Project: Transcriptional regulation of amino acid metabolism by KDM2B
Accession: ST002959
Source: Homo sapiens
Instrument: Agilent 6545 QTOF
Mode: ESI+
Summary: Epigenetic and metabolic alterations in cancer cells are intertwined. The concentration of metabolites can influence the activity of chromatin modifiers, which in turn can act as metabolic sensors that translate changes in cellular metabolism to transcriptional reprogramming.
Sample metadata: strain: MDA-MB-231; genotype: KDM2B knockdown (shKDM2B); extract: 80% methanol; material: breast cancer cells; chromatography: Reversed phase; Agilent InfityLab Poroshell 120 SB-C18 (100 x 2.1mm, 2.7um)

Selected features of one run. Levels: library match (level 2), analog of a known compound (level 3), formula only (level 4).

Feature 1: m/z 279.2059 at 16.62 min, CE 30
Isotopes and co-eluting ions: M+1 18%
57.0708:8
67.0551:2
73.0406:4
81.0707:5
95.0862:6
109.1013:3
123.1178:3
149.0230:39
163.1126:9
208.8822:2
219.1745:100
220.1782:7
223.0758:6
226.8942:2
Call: C16H27N2O2+; most likely C16H26N2O2 as [M+H]+. No structure assigned. Likely class: Benzene and substituted derivatives. Confidence 0.97.
Chance of each structure for C16H26N2O2 [M+H]+: (3,5-ditert-butyl-4-hydroxyphenyl)methylurea, CC(C)(C)c1cc(CNC(N)=O)cc(C(C)(C)C)c1O, p=0.26 | CN(Cc1cc(C(C)(C)C)c(O)c(C(C)(C)C)c1)N=O (in silico), p=0.12 | other, p=0.62
Peaks: 57.0708 = C4H9+ | 73.0406 = C2H5N2O+ | 81.0707 = C6H9+ | 95.0862 = C7H11+ | 163.1126 = C11H15O+ | 219.1745 = C15H23O+

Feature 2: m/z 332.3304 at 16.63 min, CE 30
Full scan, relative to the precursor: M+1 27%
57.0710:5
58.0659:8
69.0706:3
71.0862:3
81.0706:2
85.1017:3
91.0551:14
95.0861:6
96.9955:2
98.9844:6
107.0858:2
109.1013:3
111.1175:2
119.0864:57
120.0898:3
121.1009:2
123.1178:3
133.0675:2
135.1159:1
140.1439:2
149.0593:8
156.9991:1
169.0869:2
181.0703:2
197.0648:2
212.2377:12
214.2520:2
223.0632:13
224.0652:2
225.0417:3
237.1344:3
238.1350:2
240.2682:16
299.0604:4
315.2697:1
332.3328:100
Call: Composition C23H42N+; not identified further. Confidence 0.91.
Peaks: 57.0710 = C4H9+ | 58.0659 = C3H8N+ | 69.0706 = C5H9+ | 71.0862 = C5H11+ | 81.0706 = C6H9+ | 85.1017 = C6H13+ | 91.0551 = C7H7+ | 95.0861 = C7H11+ | 109.1013 = C8H13+ | 119.0864 = C9H11+ | 121.1009 = C9H13+ | 123.1178 = C9H15+ | 140.1439 = C9H18N+ | 212.2377 = C14H30N+ | 332.3328 = C23H42N+ (precursor)

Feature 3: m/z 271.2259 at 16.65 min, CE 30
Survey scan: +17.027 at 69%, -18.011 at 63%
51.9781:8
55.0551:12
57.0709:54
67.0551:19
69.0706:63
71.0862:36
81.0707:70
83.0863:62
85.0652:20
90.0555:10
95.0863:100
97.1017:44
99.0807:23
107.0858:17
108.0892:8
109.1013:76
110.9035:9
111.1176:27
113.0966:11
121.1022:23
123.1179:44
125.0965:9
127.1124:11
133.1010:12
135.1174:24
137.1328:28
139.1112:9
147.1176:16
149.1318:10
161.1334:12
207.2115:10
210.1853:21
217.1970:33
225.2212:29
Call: C16H31O3+; most likely C16H30O3 as [M+H]+. No structure assigned. Likely class: Fatty Acyls. Confidence 0.91.
Peaks: 55.0551 = C4H7+ | 57.0709 = C4H9+ | 67.0551 = C5H7+ | 69.0706 = C5H9+ | 71.0862 = C5H11+ | 81.0707 = C6H9+ | 83.0863 = C6H11+ | 85.0652 = C5H9O+ | 95.0863 = C7H11+ | 97.1017 = C7H13+ | 99.0807 = C6H11O+ | 107.0858 = C8H11+ | 109.1013 = C8H13+ | 111.1176 = C8H15+ | 113.0966 = C7H13O+ | 121.1022 = C9H13+ | 123.1179 = C9H15+ | 125.0965 = C8H13O+ | 127.1124 = C8H15O+ | 133.1010 = C10H13+ | 135.1174 = C10H15+ | 137.1328 = C10H17+ | 147.1176 = C11H15+ | 207.2115 = C15H27+ | 225.2212 = C15H29O+

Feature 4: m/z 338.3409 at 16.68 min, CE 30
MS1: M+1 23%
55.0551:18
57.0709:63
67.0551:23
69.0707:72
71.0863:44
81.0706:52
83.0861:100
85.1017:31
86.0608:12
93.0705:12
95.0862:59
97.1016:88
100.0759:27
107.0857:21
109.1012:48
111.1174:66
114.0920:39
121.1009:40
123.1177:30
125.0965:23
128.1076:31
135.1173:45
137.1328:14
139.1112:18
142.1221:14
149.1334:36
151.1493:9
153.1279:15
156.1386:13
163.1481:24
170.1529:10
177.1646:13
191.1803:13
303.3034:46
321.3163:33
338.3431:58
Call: Lipid FA 22:1 amide (C22H43NO, [M+H]+), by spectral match. Class: fatty acid amide.
Peaks: 57.0709 = C4H9+ | 67.0551 = C5H7+ | 69.0707 = C5H9+ | 71.0863 = C5H11+ | 81.0706 = C6H9+ | 83.0861 = C6H11+ | 85.1017 = C6H13+ | 86.0608 = C4H8NO+ | 93.0705 = C7H9+ | 95.0862 = C7H11+ | 97.1016 = C7H13+ | 100.0759 = C5H10NO+ | 107.0857 = C8H11+ | 109.1012 = C8H13+ | 111.1174 = C8H15+ | 114.0920 = C6H12NO+ | 121.1009 = C9H13+ | 123.1177 = C9H15+ | 125.0965 = C8H13O+ | 128.1076 = C7H14NO+ | 135.1173 = C10H15+ | 137.1328 = C10H17+ | 149.1334 = C11H17+ | 151.1493 = C11H19+ | 153.1279 = C10H17O+ | 156.1386 = C9H18NO+ | 163.1481 = C12H19+ | 177.1646 = C13H21+ | 321.3163 = C22H41O+ | 338.3431 = C22H44NO+ (precursor)

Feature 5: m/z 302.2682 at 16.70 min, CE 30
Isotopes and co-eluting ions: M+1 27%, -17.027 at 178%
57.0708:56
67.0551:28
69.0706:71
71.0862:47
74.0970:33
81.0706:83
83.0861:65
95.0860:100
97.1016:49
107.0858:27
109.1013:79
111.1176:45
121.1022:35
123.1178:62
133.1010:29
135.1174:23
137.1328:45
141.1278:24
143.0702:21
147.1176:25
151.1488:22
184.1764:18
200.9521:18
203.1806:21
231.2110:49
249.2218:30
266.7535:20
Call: Composition C17H36NO3+; not identified further. Confidence 0.98.
Peaks: 57.0708 = C4H9+ | 67.0551 = C5H7+ | 69.0706 = C5H9+ | 71.0862 = C5H11+ | 81.0706 = C6H9+ | 83.0861 = C6H11+ | 95.0860 = C7H11+ | 97.1016 = C7H13+ | 107.0858 = C8H11+ | 109.1013 = C8H13+ | 111.1176 = C8H15+ | 121.1022 = C9H13+ | 123.1178 = C9H15+ | 133.1010 = C10H13+ | 135.1174 = C10H15+ | 137.1328 = C10H17+ | 141.1278 = C9H17O+ | 143.0702 = C7H11O3+ | 147.1176 = C11H15+ | 151.1488 = C11H19+ | 203.1806 = C15H23+ | 231.2110 = C17H27+ | 249.2218 = C17H29O+

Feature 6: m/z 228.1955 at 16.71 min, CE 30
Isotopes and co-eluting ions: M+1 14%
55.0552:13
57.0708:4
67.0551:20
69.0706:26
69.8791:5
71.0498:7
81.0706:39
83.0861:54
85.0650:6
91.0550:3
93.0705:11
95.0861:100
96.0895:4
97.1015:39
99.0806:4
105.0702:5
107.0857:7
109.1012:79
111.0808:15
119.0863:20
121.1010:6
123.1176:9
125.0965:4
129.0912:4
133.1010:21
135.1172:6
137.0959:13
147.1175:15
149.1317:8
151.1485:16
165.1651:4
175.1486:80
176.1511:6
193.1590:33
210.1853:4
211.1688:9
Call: Composition C13H26NO2+; not identified further. Likely class: Fatty Acyls. Confidence 1.00.
Peaks: 55.0552 = C4H7+ | 67.0551 = C5H7+ | 69.0706 = C5H9+ | 71.0498 = C4H7O+ | 81.0706 = C6H9+ | 83.0861 = C6H11+ | 85.0650 = C5H9O+ | 93.0705 = C7H9+ | 95.0861 = C7H11+ | 97.1015 = C7H13+ | 99.0806 = C6H11O+ | 105.0702 = C8H9+ | 107.0857 = C8H11+ | 109.1012 = C8H13+ | 111.0808 = C7H11O+ | 119.0863 = C9H11+ | 121.1010 = C9H13+ | 123.1176 = C9H15+ | 125.0965 = C8H13O+ | 129.0912 = C7H13O2+ | 133.1010 = C10H13+ | 135.1172 = C10H15+ | 147.1175 = C11H15+ | 151.1485 = C11H19+ | 175.1486 = C13H19+ | 193.1590 = C13H21O+ | 210.1853 = C13H24NO+

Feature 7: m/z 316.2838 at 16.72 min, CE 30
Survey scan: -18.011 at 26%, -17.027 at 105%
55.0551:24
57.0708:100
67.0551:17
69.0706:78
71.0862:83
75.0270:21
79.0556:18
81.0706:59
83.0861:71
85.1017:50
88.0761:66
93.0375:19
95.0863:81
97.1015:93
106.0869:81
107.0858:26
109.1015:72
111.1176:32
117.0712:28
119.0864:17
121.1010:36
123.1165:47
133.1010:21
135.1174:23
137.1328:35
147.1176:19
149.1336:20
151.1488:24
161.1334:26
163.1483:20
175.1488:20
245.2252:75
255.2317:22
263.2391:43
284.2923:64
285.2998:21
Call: Composition C18H38NO3+; not identified further. Confidence 1.00.
Peaks: 55.0551 = C4H7+ | 57.0708 = C4H9+ | 67.0551 = C5H7+ | 69.0706 = C5H9+ | 71.0862 = C5H11+ | 81.0706 = C6H9+ | 83.0861 = C6H11+ | 85.1017 = C6H13+ | 95.0863 = C7H11+ | 97.1015 = C7H13+ | 107.0858 = C8H11+ | 109.1015 = C8H13+ | 111.1176 = C8H15+ | 117.0712 = C9H9+ | 119.0864 = C9H11+ | 121.1010 = C9H13+ | 123.1165 = C9H15+ | 133.1010 = C10H13+ | 135.1174 = C10H15+ | 137.1328 = C10H17+ | 147.1176 = C11H15+ | 149.1336 = C11H17+ | 151.1488 = C11H19+ | 161.1334 = C12H17+ | 163.1483 = C12H19+

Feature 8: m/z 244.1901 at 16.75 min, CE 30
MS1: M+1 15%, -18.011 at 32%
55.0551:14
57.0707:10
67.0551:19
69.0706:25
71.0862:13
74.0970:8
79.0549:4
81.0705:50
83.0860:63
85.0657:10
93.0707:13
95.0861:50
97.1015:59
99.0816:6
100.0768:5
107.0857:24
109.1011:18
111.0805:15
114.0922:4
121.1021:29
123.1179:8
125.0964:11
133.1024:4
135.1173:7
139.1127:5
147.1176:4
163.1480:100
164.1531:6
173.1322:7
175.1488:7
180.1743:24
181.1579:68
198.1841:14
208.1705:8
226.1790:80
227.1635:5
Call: Composition C13H26NO3+; not identified further. Likely class: Fatty Acyls. Confidence 1.00.
Peaks: 55.0551 = C4H7+ | 57.0707 = C4H9+ | 67.0551 = C5H7+ | 69.0706 = C5H9+ | 71.0862 = C5H11+ | 74.0970 = C4H12N+ | 79.0549 = C6H7+ | 81.0705 = C6H9+ | 83.0860 = C6H11+ | 85.0657 = C5H9O+ | 93.0707 = C7H9+ | 95.0861 = C7H11+ | 97.1015 = C7H13+ | 99.0816 = C6H11O+ | 100.0768 = C5H10NO+ | 107.0857 = C8H11+ | 109.1011 = C8H13+ | 111.0805 = C7H11O+ | 114.0922 = C6H12NO+ | 121.1021 = C9H13+ | 123.1179 = C9H15+ | 125.0964 = C8H13O+ | 133.1024 = C10H13+ | 135.1173 = C10H15+ | 139.1127 = C9H15O+ | 163.1480 = C12H19+ | 173.1322 = C13H17+ | 208.1705 = C13H22NO+

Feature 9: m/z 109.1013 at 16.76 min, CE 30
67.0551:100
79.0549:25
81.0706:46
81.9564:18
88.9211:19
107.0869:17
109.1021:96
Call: Composition C8H13+; not identified further. May be an in-source fragment. Confidence 1.00.
Peaks: 67.0551 = C5H7+ | 79.0549 = C6H7+ | 81.0706 = C6H9+ | 109.1021 = C8H13+ (precursor)

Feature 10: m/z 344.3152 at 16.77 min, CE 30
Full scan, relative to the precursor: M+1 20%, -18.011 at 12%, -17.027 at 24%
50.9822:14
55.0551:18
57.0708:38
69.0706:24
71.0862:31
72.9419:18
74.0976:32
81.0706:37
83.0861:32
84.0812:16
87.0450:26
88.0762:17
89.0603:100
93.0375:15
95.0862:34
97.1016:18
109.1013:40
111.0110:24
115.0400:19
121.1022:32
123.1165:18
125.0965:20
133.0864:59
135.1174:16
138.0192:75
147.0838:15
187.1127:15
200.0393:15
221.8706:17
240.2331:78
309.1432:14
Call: Composition C20H42NO3+; not identified further. Confidence 0.93.
Peaks: 55.0551 = C4H7+ | 57.0708 = C4H9+ | 69.0706 = C5H9+ | 71.0862 = C5H11+ | 81.0706 = C6H9+ | 83.0861 = C6H11+ | 87.0450 = C4H7O2+ | 95.0862 = C7H11+ | 97.1016 = C7H13+ | 109.1013 = C8H13+ | 115.0400 = C5H7O3+ | 121.1022 = C9H13+ | 123.1165 = C9H15+ | 125.0965 = C8H13O+ | 135.1174 = C10H15+ | 240.2331 = C15H30NO+

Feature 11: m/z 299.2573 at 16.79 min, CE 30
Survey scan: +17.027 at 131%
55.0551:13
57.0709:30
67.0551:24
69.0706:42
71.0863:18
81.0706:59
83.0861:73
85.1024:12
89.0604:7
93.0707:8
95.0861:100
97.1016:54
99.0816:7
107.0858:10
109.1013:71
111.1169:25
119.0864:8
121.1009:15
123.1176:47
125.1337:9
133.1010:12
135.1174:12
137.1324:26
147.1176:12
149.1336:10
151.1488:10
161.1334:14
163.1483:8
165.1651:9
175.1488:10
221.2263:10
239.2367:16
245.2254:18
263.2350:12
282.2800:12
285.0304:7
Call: Composition C18H35O3+; not identified further. Confidence 1.00.
Peaks: 55.0551 = C4H7+ | 57.0709 = C4H9+ | 67.0551 = C5H7+ | 69.0706 = C5H9+ | 71.0863 = C5H11+ | 81.0706 = C6H9+ | 83.0861 = C6H11+ | 85.1024 = C6H13+ | 93.0707 = C7H9+ | 95.0861 = C7H11+ | 97.1016 = C7H13+ | 99.0816 = C6H11O+ | 107.0858 = C8H11+ | 109.1013 = C8H13+ | 111.1169 = C8H15+ | 119.0864 = C9H11+ | 121.1009 = C9H13+ | 123.1176 = C9H15+ | 125.1337 = C9H17+ | 133.1010 = C10H13+ | 135.1174 = C10H15+ | 137.1324 = C10H17+ | 147.1176 = C11H15+ | 149.1336 = C11H17+ | 151.1488 = C11H19+ | 161.1334 = C12H17+ | 163.1483 = C12H19+ | 165.1651 = C12H21+ | 221.2263 = C16H29+

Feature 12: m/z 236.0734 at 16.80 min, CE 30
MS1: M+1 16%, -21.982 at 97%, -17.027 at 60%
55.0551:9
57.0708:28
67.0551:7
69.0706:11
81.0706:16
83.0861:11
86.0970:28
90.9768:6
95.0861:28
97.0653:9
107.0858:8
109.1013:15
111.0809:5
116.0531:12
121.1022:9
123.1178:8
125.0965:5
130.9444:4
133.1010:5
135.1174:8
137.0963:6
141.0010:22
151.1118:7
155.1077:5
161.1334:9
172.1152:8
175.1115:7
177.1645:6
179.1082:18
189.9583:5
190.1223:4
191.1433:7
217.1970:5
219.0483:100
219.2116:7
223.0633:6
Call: Tentative composition C12H14NO2S+. Confidence 0.78.
Peaks: 55.0551 = C4H7+ | 57.0708 = C4H9+ | 67.0551 = C5H7+ | 69.0706 = C5H9+ | 81.0706 = C6H9+ | 83.0861 = C6H11+ | 95.0861 = C7H11+ | 97.0653 = C6H9O+ | 107.0858 = C8H11+ | 111.0809 = C7H11O+ | 121.1022 = C9H13+ | 133.1010 = C10H13+ | 137.0963 = C9H13O+ | 141.0010 = C6H5O2S+ | 219.0483 = C12H11O2S+

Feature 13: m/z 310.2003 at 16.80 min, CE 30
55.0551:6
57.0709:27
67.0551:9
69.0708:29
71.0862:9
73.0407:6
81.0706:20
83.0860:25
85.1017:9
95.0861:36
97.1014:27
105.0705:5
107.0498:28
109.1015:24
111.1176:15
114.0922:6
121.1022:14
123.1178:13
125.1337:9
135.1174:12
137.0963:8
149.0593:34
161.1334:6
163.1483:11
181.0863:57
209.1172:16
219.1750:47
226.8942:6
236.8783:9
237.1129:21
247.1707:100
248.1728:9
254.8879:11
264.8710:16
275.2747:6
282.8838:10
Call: C17H28NO4+; most likely C17H24O4 as [M+NH4]+. No structure assigned. Confidence 0.92.
Peaks: 55.0551 = C4H7+ | 57.0709 = C4H9+ | 67.0551 = C5H7+ | 69.0708 = C5H9+ | 71.0862 = C5H11+ | 81.0706 = C6H9+ | 83.0860 = C6H11+ | 85.1017 = C6H13+ | 95.0861 = C7H11+ | 97.1014 = C7H13+ | 105.0705 = C8H9+ | 107.0498 = C7H7O+ | 109.1015 = C8H13+ | 111.1176 = C8H15+ | 121.1022 = C9H13+ | 123.1178 = C9H15+ | 125.1337 = C9H17+ | 135.1174 = C10H15+ | 137.0963 = C9H13O+ | 149.0593 = C9H9O2+ | 161.1334 = C12H17+ | 163.1483 = C12H19+ | 181.0863 = C10H13O3+ | 209.1172 = C12H17O3+ | 219.1750 = C15H23O+ | 237.1129 = C13H17O4+ | 247.1707 = C16H23O2+

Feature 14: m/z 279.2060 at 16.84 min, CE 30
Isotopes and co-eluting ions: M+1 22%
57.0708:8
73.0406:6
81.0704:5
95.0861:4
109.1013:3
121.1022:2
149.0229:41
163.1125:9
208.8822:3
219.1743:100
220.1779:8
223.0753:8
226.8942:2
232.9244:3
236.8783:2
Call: C16H27N2O2+; most likely C16H26N2O2 as [M+H]+. No structure assigned. Likely class: Benzene and substituted derivatives. Confidence 0.97.
Chance of each structure for C16H26N2O2 [M+H]+: (3,5-ditert-butyl-4-hydroxyphenyl)methylurea, CC(C)(C)c1cc(CNC(N)=O)cc(C(C)(C)C)c1O, p=0.26 | CN(Cc1cc(C(C)(C)C)c(O)c(C(C)(C)C)c1)N=O (in silico), p=0.12 | other, p=0.62
Peaks: 57.0708 = C4H9+ | 73.0406 = C2H5N2O+ | 81.0704 = C6H9+ | 95.0861 = C7H11+ | 163.1125 = C11H15O+ | 219.1743 = C15H23O+

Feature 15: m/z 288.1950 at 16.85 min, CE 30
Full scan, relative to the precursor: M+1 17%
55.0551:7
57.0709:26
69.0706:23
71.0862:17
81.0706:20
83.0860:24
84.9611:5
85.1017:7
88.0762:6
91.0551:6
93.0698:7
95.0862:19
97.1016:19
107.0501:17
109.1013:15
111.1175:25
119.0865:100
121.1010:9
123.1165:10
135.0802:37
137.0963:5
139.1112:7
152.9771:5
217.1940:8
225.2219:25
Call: C18H26NO2+; most likely C18H22O2 as [M+NH4]+. No structure assigned. Confidence 0.96.
Chance of each structure for C18H22O2 [M+NH4]+: Dicumyl peroxide, CC(C)(OOC(C)(C)c1ccccc1)c1ccccc1, p=0.12 | other, p=0.88
Peaks: 55.0551 = C4H7+ | 57.0709 = C4H9+ | 69.0706 = C5H9+ | 71.0862 = C5H11+ | 81.0706 = C6H9+ | 83.0860 = C6H11+ | 85.1017 = C6H13+ | 91.0551 = C7H7+ | 93.0698 = C7H9+ | 95.0862 = C7H11+ | 97.1016 = C7H13+ | 107.0501 = C7H7O+ | 109.1013 = C8H13+ | 111.1175 = C8H15+ | 119.0865 = C9H11+ | 121.1010 = C9H13+ | 123.1165 = C9H15+ | 135.0802 = C9H11O+ | 137.0963 = C9H13O+

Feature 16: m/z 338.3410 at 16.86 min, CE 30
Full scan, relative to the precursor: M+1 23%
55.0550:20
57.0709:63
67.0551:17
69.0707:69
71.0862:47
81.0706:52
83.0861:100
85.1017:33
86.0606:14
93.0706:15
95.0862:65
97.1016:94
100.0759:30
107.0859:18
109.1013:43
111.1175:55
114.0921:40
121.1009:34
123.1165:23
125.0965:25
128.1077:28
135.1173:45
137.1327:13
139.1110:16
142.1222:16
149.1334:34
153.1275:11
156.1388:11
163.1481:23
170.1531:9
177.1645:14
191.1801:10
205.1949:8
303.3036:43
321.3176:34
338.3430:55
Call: Composition C22H44NO+; not identified further. Likely class: Fatty Acyls. May be an in-source fragment. Confidence 1.00.
Peaks: 55.0550 = C4H7+ | 57.0709 = C4H9+ | 67.0551 = C5H7+ | 69.0707 = C5H9+ | 71.0862 = C5H11+ | 81.0706 = C6H9+ | 83.0861 = C6H11+ | 85.1017 = C6H13+ | 86.0606 = C4H8NO+ | 93.0706 = C7H9+ | 95.0862 = C7H11+ | 97.1016 = C7H13+ | 100.0759 = C5H10NO+ | 107.0859 = C8H11+ | 109.1013 = C8H13+ | 111.1175 = C8H15+ | 114.0921 = C6H12NO+ | 121.1009 = C9H13+ | 123.1165 = C9H15+ | 125.0965 = C8H13O+ | 128.1077 = C7H14NO+ | 135.1173 = C10H15+ | 137.1327 = C10H17+ | 142.1222 = C8H16NO+ | 149.1334 = C11H17+ | 153.1275 = C10H17O+ | 156.1388 = C9H18NO+ | 163.1481 = C12H19+ | 177.1645 = C13H21+ | 338.3430 = C22H44NO+ (precursor)

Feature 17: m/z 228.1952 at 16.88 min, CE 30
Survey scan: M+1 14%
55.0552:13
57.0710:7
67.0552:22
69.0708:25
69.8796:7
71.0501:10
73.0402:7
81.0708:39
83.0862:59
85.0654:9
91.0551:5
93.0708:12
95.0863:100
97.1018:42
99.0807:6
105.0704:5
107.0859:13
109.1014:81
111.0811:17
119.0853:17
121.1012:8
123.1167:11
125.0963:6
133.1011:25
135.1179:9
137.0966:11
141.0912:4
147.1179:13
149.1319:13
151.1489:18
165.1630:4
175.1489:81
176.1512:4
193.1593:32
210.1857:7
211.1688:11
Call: Composition C13H26NO2+; not identified further. Likely class: Fatty Acyls. Confidence 1.00.
Peaks: 55.0552 = C4H7+ | 57.0710 = C4H9+ | 67.0552 = C5H7+ | 69.0708 = C5H9+ | 71.0501 = C4H7O+ | 81.0708 = C6H9+ | 83.0862 = C6H11+ | 85.0654 = C5H9O+ | 91.0551 = C7H7+ | 93.0708 = C7H9+ | 95.0863 = C7H11+ | 97.1018 = C7H13+ | 99.0807 = C6H11O+ | 105.0704 = C8H9+ | 107.0859 = C8H11+ | 109.1014 = C8H13+ | 111.0811 = C7H11O+ | 119.0853 = C9H11+ | 121.1012 = C9H13+ | 123.1167 = C9H15+ | 125.0963 = C8H13O+ | 133.1011 = C10H13+ | 135.1179 = C10H15+ | 147.1179 = C11H15+ | 151.1489 = C11H19+ | 175.1489 = C13H19+ | 193.1593 = C13H21O+ | 210.1857 = C13H24NO+

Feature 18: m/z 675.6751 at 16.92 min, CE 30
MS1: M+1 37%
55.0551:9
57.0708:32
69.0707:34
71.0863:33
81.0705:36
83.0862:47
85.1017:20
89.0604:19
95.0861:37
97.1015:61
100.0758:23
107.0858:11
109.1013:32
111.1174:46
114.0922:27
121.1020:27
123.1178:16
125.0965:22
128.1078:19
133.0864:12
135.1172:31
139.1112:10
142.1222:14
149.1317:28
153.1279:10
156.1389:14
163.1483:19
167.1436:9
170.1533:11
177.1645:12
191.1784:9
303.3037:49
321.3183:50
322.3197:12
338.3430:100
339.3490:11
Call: Composition C44H87N2O2+; not identified further. Likely class: Fatty Acyls. Confidence 0.99.
Peaks: 55.0551 = C4H7+ | 57.0708 = C4H9+ | 69.0707 = C5H9+ | 71.0863 = C5H11+ | 81.0705 = C6H9+ | 83.0862 = C6H11+ | 85.1017 = C6H13+ | 95.0861 = C7H11+ | 97.1015 = C7H13+ | 100.0758 = C5H10NO+ | 107.0858 = C8H11+ | 109.1013 = C8H13+ | 111.1174 = C8H15+ | 114.0922 = C6H12NO+ | 121.1020 = C9H13+ | 123.1178 = C9H15+ | 125.0965 = C8H13O+ | 128.1078 = C7H14NO+ | 135.1172 = C10H15+ | 142.1222 = C8H16NO+ | 153.1279 = C10H17O+ | 156.1389 = C9H18NO+ | 163.1483 = C12H19+ | 167.1436 = C11H19O+ | 177.1645 = C13H21+ | 338.3430 = C22H44NO+
